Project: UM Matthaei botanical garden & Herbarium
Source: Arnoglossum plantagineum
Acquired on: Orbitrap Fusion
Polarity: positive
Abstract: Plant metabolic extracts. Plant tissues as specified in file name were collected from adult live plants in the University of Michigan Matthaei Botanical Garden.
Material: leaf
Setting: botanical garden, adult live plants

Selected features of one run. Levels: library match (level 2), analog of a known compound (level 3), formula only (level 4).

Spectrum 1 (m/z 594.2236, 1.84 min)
strong (>30%): 85.029 [C4H5O2+] 90.056 127.039 [C6H7O3+] 145.050 [C6H9O4+]
medium (5-30%): 97.029 [C5H5O2+] 163.060 [C6H11O5+] 289.092 [C12H17O8+] 325.113 [C12H21O10+] 337.110
Interpretation: Composition C21H40NO18+; not identified further.

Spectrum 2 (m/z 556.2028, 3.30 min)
strong (>30%): 202.107 [C9H16NO4+] 394.150 [C19H24NO8+ loss of C6H10O5]
medium (5-30%): 131.049 [C9H7O+] 137.060 [C8H9O2+] 161.060 [C10H9O2+] 163.075 [C10H11O2+] 165.055 [C9H9O3+] 179.071 [C10H11O3+] 184.097 [C9H14NO3+] 193.050 [C10H9O4+] 556.203 [C25H34NO13+ precursor]
weak (<5%): 147.044 [C9H7O2+] 151.076 [C9H11O2+]
Interpretation: Composition C25H34NO13+; not identified further.

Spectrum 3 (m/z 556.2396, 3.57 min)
strong (>30%): 131.049 [C9H7O+] 137.060 [C8H9O2+] 161.060 [C10H9O2+] 163.075 [C10H11O2+] 165.055 [C9H9O3+] 175.075 [C11H11O2+] 179.070 [C10H11O3+] 184.097 [C9H14NO3+] 189.091 [C12H13O2+] 193.050 [C10H9O4+] 311.128 323.128 341.139 394.150 [C19H24NO8+ loss of C7H14O4] 538.191
medium (5-30%): 119.050 [C8H7O+] 127.040 [C6H7O3+] 147.044 [C9H7O2+] 151.076 [C9H11O2+] 187.075 [C12H11O2+] 202.108 [C9H16NO4+] 205.087 [C12H13O3+] 211.060 [C10H11O5+] 217.086 [C13H13O3+] 279.103 [C18H15O3+] 291.102 [C19H15O3+] 337.092 [C16H17O8+] 376.139 [C19H22NO7+ loss of C7H16O5]
Interpretation: Composition C26H38NO12+; not identified further.

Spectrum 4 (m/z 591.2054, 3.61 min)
strong (>30%): 231.138 [C15H19O2+] 591.205 [C27H36NaO13+ precursor]
medium (5-30%): 213.128 [C15H17O+] 249.148 [C15H21O3+] 267.160 [C15H23O4+] 429.153 [C21H26NaO8+ loss of C6H10O5]
weak (<5%): 82.923 85.029 [C4H5O2+] 87.082 89.937 139.845 159.923 162.880 185.132 [C14H17+] 202.059 205.048 [C9H10NaO4+] 319.241 334.664 381.116 [C16H22NaO9+] 386.835 395.132 421.321
Interpretation: Likely formula C27H36O13 ([M+Na]+, ion C27H36NaO13+).

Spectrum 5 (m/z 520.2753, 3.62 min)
strong (>30%): 142.123 [C8H16NO+] 304.175 [C14H26NO6+] 520.276 [C24H42NO11+ precursor]
medium (5-30%): 296.222 [C17H30NO3+] 358.223 [C18H32NO6+ loss of C6H10O5] 458.275 [C23H40NO8+ loss of CH2O3] 474.269 [C23H40NO9+ loss of CH2O2]
weak (<5%): 85.029 [C4H5O2+] 160.134 [C8H18NO2+] 304.210 312.217 [C17H30NO4+] 322.186 [C14H28NO7+ loss of C10H14O4] 340.212 [C18H30NO5+ loss of C6H12O6] 502.261
Interpretation: Formula only (level 4): C24H41NO11, [M+H]+.

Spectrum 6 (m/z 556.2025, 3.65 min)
strong (>30%): 202.107 [C9H16NO4+] 394.150 [C19H24NO8+ loss of C6H10O5]
medium (5-30%): 165.055 [C9H9O3+] 184.097 [C9H14NO3+] 193.050 [C10H9O4+] 556.203 [C25H34NO13+ precursor]
Interpretation: Best ion formula, uncertain: C25H34NO13+.

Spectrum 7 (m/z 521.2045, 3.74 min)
strong (>30%): 131.049 [C9H7O+] 163.075 [C10H11O2+] 213.127 [C15H17O+]
medium (5-30%): 161.060 [C10H9O2+] 185.132 [C14H17+] 231.138 [C15H19O2+] 305.121 323.131 341.141
weak (<5%): 103.055 [C8H7+] 137.060 [C8H9O2+] 171.117 [C13H15+] 259.116 359.151 [C20H23O6+ loss of C6H10O5]
Interpretation: Composition C26H33O11+; not identified further.

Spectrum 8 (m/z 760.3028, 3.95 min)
strong (>30%): 205.086 [C12H13O3+] 265.107 [C14H17O5+]
medium (5-30%): 167.070 [C9H11O3+] 173.060 [C11H9O2+] 217.086 [C13H13O3+] 235.097 [C13H15O4+] 247.096 [C14H15O4+] 330.110 383.149 [C22H23O6+] 401.159 [C22H25O7+]
weak (<5%): 190.062 351.123 [C21H19O5+]
Interpretation: Eleutheroside E, C34H46O18, [M+NH4]+, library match (level 2). SMILES COc1cc(C2OCC3C(c4cc(OC)c(OC5OC(CO)C(O)C(O)C5O)c(OC)c4)OCC23)cc(OC)c1OC1OC(CO)C(O)C(O)C1O Isomers are not excluded.

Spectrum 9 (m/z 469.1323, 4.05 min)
strong (>30%): 469.132 [C19H26NaO12+ precursor]
medium (5-30%): 183.065 [C9H11O4+] 317.084 [C11H18NaO9+ loss of C8H8O3]
weak (<5%): 56.923 85.029 [C4H5O2+] 95.086 [C7H11+] 101.117 116.969 123.044 [C7H7O2+] 155.071 [C8H11O3+] 181.049 [C9H9O4+] 185.043 [C6H10NaO5+] 185.236 195.067 208.075 225.076 [C11H13O5+] 250.016 253.216 307.152 [C15H24NaO5+ loss of C4H2O7] 336.142 337.090 [C14H18NaO8+ loss of C5H8O4] 373.951
Interpretation: Likely formula C19H26O12 ([M+Na]+, ion C19H26NaO12+).

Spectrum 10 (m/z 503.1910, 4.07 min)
strong (>30%): 85.029 [C4H5O2+] 137.060 [C8H9O2+] 161.060 [C10H9O2+] 163.075 [C10H11O2+] 175.075 [C11H11O2+] 311.128 [C19H19O4+ loss of C7H12O6]
medium (5-30%): 69.034 [C4H5O+] 97.029 [C5H5O2+] 127.039 [C6H7O3+] 131.049 [C9H7O+] 145.050 [C6H9O4+] 179.071 [C10H11O3+] 187.076 [C12H11O2+] 217.086 [C13H13O3+] 251.107 [C17H15O2+] 279.102 [C18H15O3+] 288.076 291.102 [C19H15O3+] 323.128 [C20H19O4+ loss of C6H12O6] 341.138 [C20H21O5+ loss of C6H10O5]
weak (<5%): 87.045 [C4H7O2+] 199.076 [C13H11O2+]
Interpretation: Composition C26H31O10+; not identified further.

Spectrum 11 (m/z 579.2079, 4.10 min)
strong (>30%): 167.070 [C9H11O3+] 387.144 [C21H23O7+ loss of C7H12O6] 417.155 [C22H25O8+ loss of C6H10O5] 579.207 [C28H35O13+ precursor]
medium (5-30%): 173.060 [C11H9O2+] 181.050 [C9H9O4+] 205.086 [C12H13O3+] 233.081 [C13H13O4+] 235.097 [C13H15O4+]
Interpretation: Composition C28H35O13+; not identified further.

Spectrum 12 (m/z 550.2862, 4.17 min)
strong (>30%): 71.050 [C4H7O+] 85.029 [C4H5O2+] 129.055 [C6H9O3+] 165.128 [C11H17O+] 207.138 [C13H19O2+]
medium (5-30%): 83.050 [C5H7O+] 107.086 [C8H11+] 109.065 [C7H9O+] 111.045 [C6H7O2+] 121.101 [C9H13+] 123.081 [C8H11O+] 147.065 [C6H11O4+] 147.117 [C11H15+] 149.096 [C10H13O+] 151.075 [C9H11O2+] 167.107 [C10H15O2+] 179.143 [C12H19O+] 183.138 [C11H19O2+] 189.127 [C13H17O+] 225.149 [C13H21O3+]
weak (<5%): 127.039 [C6H7O3+] 164.092 [C6H14NO4+] 171.117 [C13H15+]
Interpretation: Likely formula C25H40O12 ([M+NH4]+, ion C25H44NO12+).
